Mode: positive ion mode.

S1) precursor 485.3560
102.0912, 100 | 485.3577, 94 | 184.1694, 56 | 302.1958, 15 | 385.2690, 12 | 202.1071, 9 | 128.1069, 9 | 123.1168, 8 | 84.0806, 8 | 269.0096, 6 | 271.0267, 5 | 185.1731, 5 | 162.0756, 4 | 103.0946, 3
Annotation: Ion C26H49N2O6+, likely [M+H]+ of C26H48N2O6; structure open. Elutes at 55 s.
Fragment ions: 84.0806 C5H10N+; 102.0912 C5H12NO+; 123.1168 C9H15+; 128.1069 C7H14NO+; 162.0756 C6H12NO4+; 184.1694 C11H22NO+; 202.1071 C9H16NO4+; 302.1958 C15H28NO5+ (C11H21NO lost); 385.2690 C20H37N2O5+ (C6H12O lost); 485.3577 C26H49N2O6+ precursor
Possible structures for C26H48N2O6 [M+H]+ (probability): CC1(C)CC(OC(=O)CCC(=O)OC2CC(C)(C)N(CCO)C(C)(C)C2)CC(C)(C)N1CCO (0.49); CCON1C(C)(C)CC(OC(=O)CCC(=O)OC2CC(C)(C)N(OCC)C(C)(C)C2)CC1(C)C (0.05); other (0.46)

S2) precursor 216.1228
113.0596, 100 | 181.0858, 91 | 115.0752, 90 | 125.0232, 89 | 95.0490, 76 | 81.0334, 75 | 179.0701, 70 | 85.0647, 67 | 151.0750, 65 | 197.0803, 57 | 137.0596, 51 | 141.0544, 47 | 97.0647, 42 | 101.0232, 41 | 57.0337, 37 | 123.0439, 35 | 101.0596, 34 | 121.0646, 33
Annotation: Ion C10H18NO4+, likely [M+NH4]+ of C10H14O4; structure open. Elutes at 57 s.
Fragment ions: 57.0337 C3H5O+ (C7H13NO3 lost); 81.0334 C5H5O+ (C5H13NO3 lost); 85.0647 C5H9O+ (C5H9NO3 lost); 95.0490 C6H7O+ (C4H11NO3 lost); 97.0647 C6H9O+ (C4H9NO3 lost); 101.0232 C4H5O3+ (C6H13NO lost); 101.0596 C5H9O2+ (C5H9NO2 lost); 113.0596 C6H9O2+ (C4H9NO2 lost); 115.0752 C6H11O2+ (C4H7NO2 lost); 121.0646 C8H9O+ (C2H9NO3 lost); 123.0439 C7H7O2+ (C3H11NO2 lost); 137.0596 C8H9O2+ (C2H9NO2 lost); 141.0544 C7H9O3+ (C3H9NO lost); 151.0750 C9H11O2+ (CH7NO2 lost); 181.0858 C10H13O3+ (H2O + NH3 lost)

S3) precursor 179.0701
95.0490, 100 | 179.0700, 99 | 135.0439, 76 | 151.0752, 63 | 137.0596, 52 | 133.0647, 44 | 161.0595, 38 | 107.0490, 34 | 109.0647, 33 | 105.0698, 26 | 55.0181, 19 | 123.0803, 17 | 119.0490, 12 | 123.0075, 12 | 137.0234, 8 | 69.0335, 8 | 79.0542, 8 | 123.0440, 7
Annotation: The ion is C10H11O3+. May be an in-source fragment of S2. Elutes at 61 s.
Fragment ions: 55.0181 C3H3O+ (C7H8O2 lost); 69.0335 C4H5O+ (C6H6O2 lost); 79.0542 C6H7+ (C4H4O3 lost); 95.0490 C6H7O+ (C4H4O2 lost); 105.0698 C8H9+ (C2H2O3 lost); 107.0490 C7H7O+ (C3H4O2 lost); 109.0647 C7H9O+ (C3H2O2 lost); 119.0490 C8H7O+ (C2H4O2 lost); 123.0440 C7H7O2+ (C3H4O lost); 123.0803 C8H11O+ (C2O2 lost); 133.0647 C9H9O+ (CH2O2 lost); 135.0439 C8H7O2+ (C2H4O lost); 137.0234 C7H5O3+ (C3H6 lost); 137.0596 C8H9O2+ (C2H2O lost); 151.0752 C9H11O2+ (CO lost); 161.0595 C10H9O2+ (H2O lost); 179.0700 C10H11O3+ precursor

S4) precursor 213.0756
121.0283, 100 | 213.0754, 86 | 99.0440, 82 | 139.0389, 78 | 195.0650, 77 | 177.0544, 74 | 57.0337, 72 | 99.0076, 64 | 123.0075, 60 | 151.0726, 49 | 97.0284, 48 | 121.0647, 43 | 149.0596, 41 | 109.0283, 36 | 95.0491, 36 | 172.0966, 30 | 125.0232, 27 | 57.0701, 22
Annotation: The ion is C10H13O5+. Elutes at 62 s.
Fragment ions: 57.0337 C3H5O+ (C7H8O4 lost); 57.0701 C4H9+ (C6H4O5 lost); 95.0491 C6H7O+ (C4H6O4 lost); 97.0284 C5H5O2+ (C5H8O3 lost); 99.0076 C4H3O3+ (C6H10O2 lost); 99.0440 C5H7O2+ (C5H6O3 lost); 109.0283 C6H5O2+ (C4H8O3 lost); 121.0283 C7H5O2+ (C3H8O3 lost); 121.0647 C8H9O+ (C2H4O4 lost); 125.0232 C6H5O3+ (C4H8O2 lost); 139.0389 C7H7O3+ (C3H6O2 lost); 149.0596 C9H9O2+ (CH2O2 + H2O lost); 177.0544 C10H9O3+ (2 H2O lost); 195.0650 C10H11O4+ (H2O lost); 213.0754 C10H13O5+ precursor

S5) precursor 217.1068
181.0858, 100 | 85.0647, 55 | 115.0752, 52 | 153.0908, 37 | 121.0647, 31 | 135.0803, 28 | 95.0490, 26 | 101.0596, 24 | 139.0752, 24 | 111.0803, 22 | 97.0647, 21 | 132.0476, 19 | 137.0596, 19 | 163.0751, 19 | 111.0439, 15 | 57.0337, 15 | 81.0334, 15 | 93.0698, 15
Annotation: The ion is C10H17O5+. Elutes at 62 s.
Fragment ions: 57.0337 C3H5O+ (C7H12O4 lost); 81.0334 C5H5O+ (C5H12O4 lost); 85.0647 C5H9O+ (C5H8O4 lost); 93.0698 C7H9+ (C3H8O5 lost); 95.0490 C6H7O+ (C4H10O4 lost); 97.0647 C6H9O+ (C4H8O4 lost); 101.0596 C5H9O2+ (C5H8O3 lost); 111.0439 C6H7O2+ (C4H10O3 lost); 111.0803 C7H11O+ (C3H6O4 lost); 115.0752 C6H11O2+ (C4H6O3 lost); 121.0647 C8H9O+ (C2H8O4 lost); 135.0803 C9H11O+ (CH6O4 lost); 137.0596 C8H9O2+ (C2H8O3 lost); 139.0752 C8H11O2+ (C2H6O3 lost); 153.0908 C9H13O2+ (CH2O2 + H2O lost); 163.0751 C10H11O2+ (3 H2O lost); 181.0858 C10H13O3+ (2 H2O lost)

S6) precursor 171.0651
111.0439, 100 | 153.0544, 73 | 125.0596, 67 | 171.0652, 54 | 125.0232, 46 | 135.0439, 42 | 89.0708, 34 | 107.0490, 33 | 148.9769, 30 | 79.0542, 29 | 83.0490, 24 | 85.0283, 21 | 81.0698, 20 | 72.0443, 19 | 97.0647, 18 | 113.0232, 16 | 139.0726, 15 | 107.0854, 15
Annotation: Ion C8H11O4+, likely [M+H]+ of C8H10O4; structure open. Elutes at 62 s.
Fragment ions: 79.0542 C6H7+ (C2H4O4 lost); 81.0698 C6H9+ (C2H2O4 lost); 83.0490 C5H7O+ (C3H4O3 lost); 85.0283 C4H5O2+ (C4H6O2 lost); 97.0647 C6H9O+ (C2H2O3 lost); 107.0490 C7H7O+ (CH2O2 + H2O lost); 111.0439 C6H7O2+ (C2H4O2 lost); 113.0232 C5H5O3+ (C3H6O lost); 125.0232 C6H5O3+ (C2H6O lost); 125.0596 C7H9O2+ (CH2O2 lost); 135.0439 C8H7O2+ (2 H2O lost); 153.0544 C8H9O3+ (H2O lost); 171.0652 C8H11O4+ precursor

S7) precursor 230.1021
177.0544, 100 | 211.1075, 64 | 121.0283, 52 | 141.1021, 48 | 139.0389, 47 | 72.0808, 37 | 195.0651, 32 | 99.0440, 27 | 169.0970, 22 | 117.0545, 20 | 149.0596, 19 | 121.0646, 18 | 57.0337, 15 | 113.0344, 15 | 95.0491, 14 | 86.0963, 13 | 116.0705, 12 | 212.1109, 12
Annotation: The ion is C10H16NO5+. Elutes at 63 s.
Fragment ions: 57.0337 C3H5O+ (C7H11NO4 lost); 95.0491 C6H7O+ (C4H9NO4 lost); 99.0440 C5H7O2+ (C5H9NO3 lost); 117.0545 C5H9O3+ (C5H7NO2 lost); 121.0283 C7H5O2+ (C3H11NO3 lost); 121.0646 C8H9O+ (C2H7NO4 lost); 139.0389 C7H7O3+ (C3H9NO2 lost); 149.0596 C9H9O2+ (CH7NO3 lost); 177.0544 C10H9O3+ (2 H2O + NH3 lost); 195.0651 C10H11O4+ (H2O + NH3 lost)

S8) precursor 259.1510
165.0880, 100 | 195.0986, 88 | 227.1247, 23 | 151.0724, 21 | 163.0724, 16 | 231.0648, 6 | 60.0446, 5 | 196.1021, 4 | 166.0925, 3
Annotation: Ion C9H19N6O3+, likely [M+H]+ of C9H18N6O3; structure open. Elutes at 64 s.
Fragment ions: 60.0446 C2H6NO+ (C7H13N5O2 lost); 163.0724 C6H7N6+ (C3H12O3 lost); 165.0880 C6H9N6+ (C3H10O3 lost); 195.0986 C7H11N6O+ (C2H8O2 lost); 227.1247 C8H15N6O2+ (CH4O lost)
Possible structures for C9H18N6O3 [M+H]+ (probability): COCNc1nc(NCOC)nc(NCOC)n1 (0.45); COCNc1nc(N)nc(N(COC)COC)n1 (0.24); other (0.31)

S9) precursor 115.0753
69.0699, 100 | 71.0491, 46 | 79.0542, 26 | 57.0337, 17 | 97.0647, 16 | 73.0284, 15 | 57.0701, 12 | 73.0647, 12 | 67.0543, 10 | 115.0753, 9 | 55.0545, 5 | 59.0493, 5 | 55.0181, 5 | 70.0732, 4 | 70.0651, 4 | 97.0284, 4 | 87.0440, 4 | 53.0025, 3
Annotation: The ion is C6H11O2+. Class: Lactones. Elutes at 67 s.
Fragment ions: 55.0181 C3H3O+ (C3H8O lost); 55.0545 C4H7+ (C2H4O2 lost); 57.0337 C3H5O+ (C3H6O lost); 57.0701 C4H9+ (C2H2O2 lost); 59.0493 C3H7O+ (C3H4O lost); 67.0543 C5H7+ (CH4O2 lost); 69.0699 C5H9+ (CH2O2 lost); 71.0491 C4H7O+ (C2H4O lost); 73.0284 C3H5O2+ (C3H6 lost); 73.0647 C4H9O+ (C2H2O lost); 79.0542 C6H7+ (2 H2O lost); 97.0647 C6H9O+ (H2O lost); 115.0753 C6H11O2+ precursor

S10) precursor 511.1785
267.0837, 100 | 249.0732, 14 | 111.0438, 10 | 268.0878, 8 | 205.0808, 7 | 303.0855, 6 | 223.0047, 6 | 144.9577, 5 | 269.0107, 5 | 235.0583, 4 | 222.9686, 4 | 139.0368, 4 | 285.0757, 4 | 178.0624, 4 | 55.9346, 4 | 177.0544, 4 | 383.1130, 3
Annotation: No confident match or formula. Elutes at 69 s.

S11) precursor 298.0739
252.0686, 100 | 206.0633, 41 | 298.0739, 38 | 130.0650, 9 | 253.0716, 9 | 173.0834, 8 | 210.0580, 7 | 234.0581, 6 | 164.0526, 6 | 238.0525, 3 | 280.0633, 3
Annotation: Ion C13H16NO5S+, likely [M+H]+ of C13H15NO5S; structure open. Elutes at 71 s.
Fragment ions: 130.0650 C9H8N+ (C4H8O5S lost); 164.0526 C9H10NS+ (C4H6O5 lost); 206.0633 C11H12NOS+ (C2H4O4 lost); 210.0580 C10H12NO2S+ (C3H4O3 lost); 234.0581 C12H12NO2S+ (CH2O2 + H2O lost); 252.0686 C12H14NO3S+ (CH2O2 lost); 298.0739 C13H16NO5S+ precursor

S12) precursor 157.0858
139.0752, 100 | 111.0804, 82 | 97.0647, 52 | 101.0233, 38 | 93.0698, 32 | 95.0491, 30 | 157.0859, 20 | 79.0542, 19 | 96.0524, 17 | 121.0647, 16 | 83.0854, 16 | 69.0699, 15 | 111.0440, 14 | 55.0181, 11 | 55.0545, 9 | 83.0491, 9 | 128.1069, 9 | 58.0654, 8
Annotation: Ion C8H13O3+, likely [M+H]+ of C8H12O3; structure open. Elutes at 72 s.
Fragment ions: 55.0181 C3H3O+ (C5H10O2 lost); 55.0545 C4H7+ (C4H6O3 lost); 69.0699 C5H9+ (C3H4O3 lost); 79.0542 C6H7+ (C2H6O3 lost); 83.0491 C5H7O+ (C3H6O2 lost); 83.0854 C6H11+ (C2H2O3 lost); 93.0698 C7H9+ (CH2O2 + H2O lost); 95.0491 C6H7O+ (C2H6O2 lost); 97.0647 C6H9O+ (C2H4O2 lost); 101.0233 C4H5O3+ (C4H8 lost); 111.0440 C6H7O2+ (C2H6O lost); 111.0804 C7H11O+ (CH2O2 lost); 121.0647 C8H9O+ (2 H2O lost); 139.0752 C8H11O2+ (H2O lost); 157.0859 C8H13O3+ precursor

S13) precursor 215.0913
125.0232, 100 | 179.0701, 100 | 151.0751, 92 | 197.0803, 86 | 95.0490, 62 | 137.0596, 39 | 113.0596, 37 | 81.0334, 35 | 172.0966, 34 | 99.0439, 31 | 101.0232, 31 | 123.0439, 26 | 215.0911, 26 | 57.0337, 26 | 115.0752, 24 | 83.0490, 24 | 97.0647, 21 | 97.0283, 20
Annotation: Ion C10H15O5+, likely [M+H]+ of C10H14O5; structure open. Elutes at 72 s.
Fragment ions: 57.0337 C3H5O+ (C7H10O4 lost); 81.0334 C5H5O+ (C5H10O4 lost); 83.0490 C5H7O+ (C5H8O4 lost); 95.0490 C6H7O+ (C4H8O4 lost); 97.0283 C5H5O2+ (C5H10O3 lost); 97.0647 C6H9O+ (C4H6O4 lost); 99.0439 C5H7O2+ (C5H8O3 lost); 101.0232 C4H5O3+ (C6H10O2 lost); 113.0596 C6H9O2+ (C4H6O3 lost); 115.0752 C6H11O2+ (C4H4O3 lost); 123.0439 C7H7O2+ (C3H8O3 lost); 125.0232 C6H5O3+ (C4H10O2 lost); 137.0596 C8H9O2+ (C2H6O3 lost); 151.0751 C9H11O2+ (CH2O2 + H2O lost); 179.0701 C10H11O3+ (2 H2O lost); 197.0803 C10H13O4+ (H2O lost); 215.0911 C10H15O5+ precursor

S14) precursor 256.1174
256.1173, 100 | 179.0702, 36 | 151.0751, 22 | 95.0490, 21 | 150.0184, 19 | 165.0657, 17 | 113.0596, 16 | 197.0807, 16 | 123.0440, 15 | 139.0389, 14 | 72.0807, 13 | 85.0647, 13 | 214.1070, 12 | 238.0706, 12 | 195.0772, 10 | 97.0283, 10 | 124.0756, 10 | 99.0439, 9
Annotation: The ion is C12H18NO5+. Elutes at 73 s.
Fragment ions: 72.0807 C4H10N+ (C8H8O5 lost); 85.0647 C5H9O+ (C7H9NO4 lost); 95.0490 C6H7O+ (C6H11NO4 lost); 97.0283 C5H5O2+ (C7H13NO3 lost); 99.0439 C5H7O2+ (C7H11NO3 lost); 113.0596 C6H9O2+ (C6H9NO3 lost); 123.0440 C7H7O2+ (C5H11NO3 lost); 124.0756 C7H10NO+ (C5H8O4 lost); 139.0389 C7H7O3+ (C5H11NO2 lost); 151.0751 C9H11O2+ (C3H7NO3 lost); 179.0702 C10H11O3+ (C2H7NO2 lost); 197.0807 C10H13O4+ (C2H5NO lost); 214.1070 C10H16NO4+ (C2H2O lost); 256.1173 C12H18NO5+ precursor

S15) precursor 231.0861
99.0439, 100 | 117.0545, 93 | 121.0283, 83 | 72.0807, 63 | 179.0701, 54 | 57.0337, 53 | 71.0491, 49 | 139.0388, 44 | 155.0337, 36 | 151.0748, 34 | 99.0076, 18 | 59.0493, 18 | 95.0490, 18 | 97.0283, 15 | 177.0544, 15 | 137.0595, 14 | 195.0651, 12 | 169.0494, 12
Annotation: The ion is C10H15O6+. Elutes at 73 s.
Fragment ions: 57.0337 C3H5O+ (C7H10O5 lost); 59.0493 C3H7O+ (C7H8O5 lost); 71.0491 C4H7O+ (C6H8O5 lost); 95.0490 C6H7O+ (C4H8O5 lost); 97.0283 C5H5O2+ (C5H10O4 lost); 99.0076 C4H3O3+ (C6H12O3 lost); 99.0439 C5H7O2+ (C5H8O4 lost); 117.0545 C5H9O3+ (C5H6O3 lost); 121.0283 C7H5O2+ (C3H10O4 lost); 137.0595 C8H9O2+ (C2H6O4 lost); 139.0388 C7H7O3+ (C3H8O3 lost); 151.0748 C9H11O2+ (CH4O4 lost); 155.0337 C7H7O4+ (C3H8O2 lost); 169.0494 C8H9O4+ (C2H6O2 lost); 177.0544 C10H9O3+ (3 H2O lost); 195.0651 C10H11O4+ (2 H2O lost)

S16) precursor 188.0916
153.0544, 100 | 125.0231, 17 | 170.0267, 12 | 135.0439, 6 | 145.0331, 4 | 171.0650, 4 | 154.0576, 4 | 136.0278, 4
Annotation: Ion C8H14NO4+, likely [M+NH4]+ of C8H10O4; structure open. Elutes at 76 s.
Fragment ions: 125.0231 C6H5O3+ (C2H9NO lost); 135.0439 C8H7O2+ (2 H2O + NH3 lost); 153.0544 C8H9O3+ (H2O + NH3 lost); 171.0650 C8H11O4+ (NH3 lost)

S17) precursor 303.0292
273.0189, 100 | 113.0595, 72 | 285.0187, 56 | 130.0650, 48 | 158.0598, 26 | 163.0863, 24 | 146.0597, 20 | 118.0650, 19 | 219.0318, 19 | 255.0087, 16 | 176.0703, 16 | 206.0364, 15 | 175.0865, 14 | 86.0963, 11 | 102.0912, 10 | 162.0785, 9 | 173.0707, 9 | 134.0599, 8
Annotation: Ion C12H13Cl2N2O3+, likely [M+H]+ of C12H12Cl2N2O3; structure open. Elutes at 76 s.
Fragment ions: 113.0595 C6H9O2+ (C6H4Cl2N2O lost); 118.0650 C8H8N+ (C4H5Cl2NO3 lost); 130.0650 C9H8N+ (C3H5Cl2NO3 lost); 134.0599 C8H8NO+ (C4H5Cl2NO2 lost); 146.0597 C9H8NO+ (C3H5Cl2NO2 lost); 158.0598 C10H8NO+ (C2H5Cl2NO2 lost); 163.0863 C9H11N2O+ (C3H2Cl2O2 lost); 173.0707 C10H9N2O+ (C2H4Cl2O2 lost); 175.0865 C10H11N2O+ (C2H2Cl2O2 lost); 176.0703 C10H10NO2+ (C2H3Cl2NO lost); 206.0364 C11H9ClNO+ (CH4ClNO2 lost); 219.0318 C11H8ClN2O+ (CH5ClO2 lost); 255.0087 C11H9Cl2N2O+ (CH4O2 lost); 273.0189 C11H11Cl2N2O2+ (CH2O lost); 285.0187 C12H11Cl2N2O2+ (H2O lost)

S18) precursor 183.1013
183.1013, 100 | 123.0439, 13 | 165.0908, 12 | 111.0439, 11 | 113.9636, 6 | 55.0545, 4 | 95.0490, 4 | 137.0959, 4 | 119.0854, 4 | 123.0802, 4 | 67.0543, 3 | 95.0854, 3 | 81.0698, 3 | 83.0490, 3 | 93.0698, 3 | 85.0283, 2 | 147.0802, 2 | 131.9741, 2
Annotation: The ion is C10H15O3+. Elutes at 77 s.
Fragment ions: 55.0545 C4H7+ (C6H8O3 lost); 67.0543 C5H7+ (C5H8O3 lost); 81.0698 C6H9+ (C4H6O3 lost); 83.0490 C5H7O+ (C5H8O2 lost); 85.0283 C4H5O2+ (C6H10O lost); 93.0698 C7H9+ (C3H6O3 lost); 95.0490 C6H7O+ (C4H8O2 lost); 95.0854 C7H11+ (C3H4O3 lost); 111.0439 C6H7O2+ (C4H8O lost); 119.0854 C9H11+ (CH2O2 + H2O lost); 123.0439 C7H7O2+ (C3H8O lost); 123.0802 C8H11O+ (C2H4O2 lost); 137.0959 C9H13O+ (CH2O2 lost); 147.0802 C10H11O+ (2 H2O lost); 165.0908 C10H13O2+ (H2O lost); 183.1013 C10H15O3+ precursor

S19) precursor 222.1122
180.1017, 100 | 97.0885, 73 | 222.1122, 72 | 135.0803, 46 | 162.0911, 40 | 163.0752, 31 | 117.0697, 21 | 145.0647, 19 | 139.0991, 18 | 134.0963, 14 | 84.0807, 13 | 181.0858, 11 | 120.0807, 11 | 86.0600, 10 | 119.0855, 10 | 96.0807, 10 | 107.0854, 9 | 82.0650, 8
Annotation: The ion is C12H16NO3+. Elutes at 77 s.
Fragment ions: 82.0650 C5H8N+ (C7H8O3 lost); 84.0807 C5H10N+ (C7H6O3 lost); 86.0600 C4H8NO+ (C8H8O2 lost); 96.0807 C6H10N+ (C6H6O3 lost); 107.0854 C8H11+ (C4H5NO3 lost); 117.0697 C9H9+ (C3H7NO3 lost); 119.0855 C9H11+ (C3H5NO3 lost); 120.0807 C8H10N+ (C4H6O3 lost); 134.0963 C9H12N+ (C3H4O3 lost); 135.0803 C9H11O+ (C3H5NO2 lost); 145.0647 C10H9O+ (C2H7NO2 lost); 162.0911 C10H12NO+ (C2H4O2 lost); 163.0752 C10H11O2+ (C2H5NO lost); 180.1017 C10H14NO2+ (C2H2O lost); 181.0858 C10H13O3+ (C2H3N lost); 222.1122 C12H16NO3+ precursor

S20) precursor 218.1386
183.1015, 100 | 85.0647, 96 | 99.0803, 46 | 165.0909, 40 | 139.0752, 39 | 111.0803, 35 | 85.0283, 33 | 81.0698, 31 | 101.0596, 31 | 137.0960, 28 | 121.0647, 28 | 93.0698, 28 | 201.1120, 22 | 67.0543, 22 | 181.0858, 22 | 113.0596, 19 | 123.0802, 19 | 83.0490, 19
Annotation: The ion is C10H20NO4+. Elutes at 79 s.
Fragment ions: 67.0543 C5H7+ (C5H13NO4 lost); 81.0698 C6H9+ (C4H11NO4 lost); 83.0490 C5H7O+ (C5H13NO3 lost); 85.0283 C4H5O2+ (C6H15NO2 lost); 85.0647 C5H9O+ (C5H11NO3 lost); 93.0698 C7H9+ (C3H11NO4 lost); 99.0803 C6H11O+ (C4H9NO3 lost); 101.0596 C5H9O2+ (C5H11NO2 lost); 111.0803 C7H11O+ (C3H9NO3 lost); 113.0596 C6H9O2+ (C4H11NO2 lost); 121.0647 C8H9O+ (C2H11NO3 lost); 123.0802 C8H11O+ (C2H9NO3 lost); 137.0960 C9H13O+ (CH7NO3 lost); 139.0752 C8H11O2+ (C2H9NO2 lost); 165.0909 C10H13O2+ (2 H2O + NH3 lost); 183.1015 C10H15O3+ (H2O + NH3 lost); 201.1120 C10H17O4+ (NH3 lost)

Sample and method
Organism or sample type: Alternaria
Mass spectrometer: Q Exactive
Study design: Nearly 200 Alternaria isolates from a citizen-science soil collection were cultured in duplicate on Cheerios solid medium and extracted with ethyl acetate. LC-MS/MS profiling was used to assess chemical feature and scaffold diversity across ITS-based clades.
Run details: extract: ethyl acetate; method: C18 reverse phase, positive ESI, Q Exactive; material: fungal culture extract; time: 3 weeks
Study: Chemical and Genetic Fungal Diversity
